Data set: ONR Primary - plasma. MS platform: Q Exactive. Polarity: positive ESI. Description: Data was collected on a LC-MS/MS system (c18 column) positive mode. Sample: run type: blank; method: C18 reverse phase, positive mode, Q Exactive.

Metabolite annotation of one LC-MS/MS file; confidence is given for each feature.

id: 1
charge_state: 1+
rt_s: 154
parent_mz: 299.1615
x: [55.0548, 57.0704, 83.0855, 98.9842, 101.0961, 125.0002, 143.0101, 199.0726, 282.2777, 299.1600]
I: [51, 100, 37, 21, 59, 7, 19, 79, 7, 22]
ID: [M+H]+ of Bis(2-butoxyethyl) hydrogen phosphate (C12H27O6P); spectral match. CCCCOCCOP(=O)(O)OCCOCCCC.
Annotated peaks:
- 55.0548 C4H7+
- 57.0704 C4H9+ (*CCCC)
- 83.0855 C6H11+
- 98.9842 H4O4P+
- 101.0961 C6H13O+ (*CCOCCCC)
- 143.0101 C2H8O5P+
- 199.0726 C6H16O5P+ (*OP(=O)(O)OCCOCCCC)
- 299.1600 C12H28O6P+ precursor

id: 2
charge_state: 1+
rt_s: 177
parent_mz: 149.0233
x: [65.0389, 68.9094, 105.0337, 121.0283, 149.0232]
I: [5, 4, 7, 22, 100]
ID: The ion is C8H5O3+.
Annotated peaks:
- 65.0389 C5H5+ loss of C3O3
- 105.0337 C7H5O+ loss of CO2
- 121.0283 C7H5O2+ loss of CO
- 149.0232 C8H5O3+ precursor

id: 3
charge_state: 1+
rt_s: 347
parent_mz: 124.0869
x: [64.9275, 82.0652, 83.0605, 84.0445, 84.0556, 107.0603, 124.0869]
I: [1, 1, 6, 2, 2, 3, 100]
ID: The ion is C6H10N3+. Class: Diazines.
Annotated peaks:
- 82.0652 C5H8N+ loss of CH2N2
- 83.0605 C4H7N2+ loss of C2H3N
- 84.0556 C3H6N3+ loss of C3H4
- 107.0603 C6H7N2+ loss of NH3
- 124.0869 C6H10N3+ precursor
